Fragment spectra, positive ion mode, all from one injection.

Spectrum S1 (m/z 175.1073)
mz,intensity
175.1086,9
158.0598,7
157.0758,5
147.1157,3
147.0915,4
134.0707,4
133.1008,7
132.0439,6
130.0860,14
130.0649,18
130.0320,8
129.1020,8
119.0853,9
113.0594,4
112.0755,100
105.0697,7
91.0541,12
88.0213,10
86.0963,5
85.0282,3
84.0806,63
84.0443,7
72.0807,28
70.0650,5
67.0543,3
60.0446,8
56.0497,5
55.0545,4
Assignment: Ion formula C7H15N2O3+; adduct and structure open. Likely class: Carboxylic acids and derivatives. RT = 0.1 min.
Peak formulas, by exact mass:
  56.0497 C3H6N+ (loss of C4H9NO3)
  60.0446 C2H6NO+ (loss of C5H9NO2)
  70.0650 C4H8N+ (loss of C3H7NO3)
  72.0807 C4H10N+ (loss of C3H5NO3)
  84.0443 C4H6NO+ (loss of C3H9NO2)
  84.0806 C5H10N+ (loss of C2H5NO3)
  86.0963 C5H12N+ (loss of C2H3NO3)
  112.0755 C6H10NO+ (loss of CH5NO2)
  129.1020 C6H13N2O+ (loss of CH2O2)
  130.0860 C6H12NO2+ (loss of CH3NO)
  175.1086 precursor

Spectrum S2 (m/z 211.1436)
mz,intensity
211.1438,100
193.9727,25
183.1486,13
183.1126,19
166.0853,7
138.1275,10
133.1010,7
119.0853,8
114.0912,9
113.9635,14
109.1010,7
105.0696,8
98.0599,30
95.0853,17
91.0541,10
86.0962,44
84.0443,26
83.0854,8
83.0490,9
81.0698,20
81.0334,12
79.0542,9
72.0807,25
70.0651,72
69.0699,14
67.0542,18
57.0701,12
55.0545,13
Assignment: Likely formula C11H18N2O2 ([M+H]+, ion C11H19N2O2+). Likely class: Carboxylic acids and derivatives. RT = 0.1 min.
Peak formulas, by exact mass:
  55.0545 C4H7+ (loss of C7H12N2O2)
  57.0701 C4H9+ (loss of C7H10N2O2)
  67.0542 C5H7+ (loss of C6H12N2O2)
  69.0699 C5H9+ (loss of C6H10N2O2)
  70.0651 C4H8N+ (loss of C7H11NO2)
  72.0807 C4H10N+ (loss of C7H9NO2)
  79.0542 C6H7+ (loss of C5H12N2O2)
  81.0334 C5H5O+ (loss of C6H14N2O)
  81.0698 C6H9+ (loss of C5H10N2O2)
  83.0490 C5H7O+ (loss of C6H12N2O)
  83.0854 C6H11+ (loss of C5H8N2O2)
  84.0443 C4H6NO+ (loss of C7H13NO)
  86.0962 C5H12N+ (loss of C6H7NO2)
  91.0541 C7H7+ (loss of C4H12N2O2)
  95.0853 C7H11+ (loss of C4H8N2O2)
  98.0599 C5H8NO+ (loss of C6H11NO)
  105.0696 C8H9+ (loss of C3H10N2O2)
  109.1010 C8H13+ (loss of C3H6N2O2)
  114.0912 C6H12NO+ (loss of C5H7NO)
  119.0853 C9H11+ (loss of C2H8N2O2)
  133.1010 C10H13+ (loss of CH6N2O2)
  138.1275 C9H16N+ (loss of C2H3NO2)
  166.0853 C9H12NO2+ (loss of C2H7N)
  183.1126 C9H15N2O2+ (loss of C2H4)
  183.1486 C10H19N2O+ (loss of CO)
  211.1438 precursor
Chance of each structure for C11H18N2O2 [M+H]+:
  Cyclo(proline-leucine), CC(C)CC1NC(=O)C2CCCN2C1=O, p=0.30
  3-butan-2-yl-6-cyclopropylpiperazine-2,5-dione, CCC(C)C1NC(=O)C(C2CC2)NC1=O, p=0.03
  not listed, p=0.67

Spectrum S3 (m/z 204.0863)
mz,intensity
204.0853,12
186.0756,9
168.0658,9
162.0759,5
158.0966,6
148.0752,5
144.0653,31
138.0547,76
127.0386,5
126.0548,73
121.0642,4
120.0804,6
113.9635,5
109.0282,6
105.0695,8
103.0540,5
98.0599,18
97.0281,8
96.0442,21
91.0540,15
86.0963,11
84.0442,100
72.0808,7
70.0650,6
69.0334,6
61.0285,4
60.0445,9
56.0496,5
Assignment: Neutral formula C8H15NO6 ([M+H-H2O]+); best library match N-acetylglucosamine, SMILES CC(=O)NC1C(O)OC(CO)C(O)C1O. The spectrum does not separate it from N-Acetyl-D-Mannosamine (CC(=O)NC(C=O)C(O)C(O)C(O)CO). (Organooxygen compounds). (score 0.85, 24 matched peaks). RT = 0.1 min.
Peak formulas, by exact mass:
  56.0496 C3H6N+ (loss of C5H8O5)
  60.0445 C2H6NO+ (loss of C6H8O4)
  61.0285 C2H5O2+ (loss of C6H9NO3)
  69.0334 C4H5O+ (loss of C4H9NO4)
  70.0650 C4H8N+ (loss of C4H6O5)
  84.0442 C4H6NO+ (loss of C4H8O4)
  86.0963 C5H12N+ (loss of C3H2O5)
  96.0442 C5H6NO+ (loss of C3H8O4)
  97.0281 C5H5O2+ (loss of C3H9NO3)
  98.0599 C5H8NO+ (loss of C3H6O4)
  109.0282 C6H5O2+ (loss of C2H9NO3)
  126.0548 C6H8NO2+ (loss of C2H6O3)
  127.0386 C6H7O3+ (loss of C2H7NO2)
  138.0547 C7H8NO2+ (loss of CH6O3)
  144.0653 C6H10NO3+ (loss of C2H4O2)
  168.0658 C8H10NO3+ (loss of 2 H2O)
  186.0756 C8H12NO4+ (loss of H2O)
  204.0853 precursor

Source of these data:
Source: Mus musculus
Mass spectrometer: Q Exactive
Time: 12 days post infection
Method: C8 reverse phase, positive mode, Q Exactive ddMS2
Distance from anus: 50 cm
Material: small intestine tissue
Setting: duodenum
Treatment: Trypanosoma cruzi infection
Health: Chagas disease
Title: Mice GIMap Small-Intestine Positive
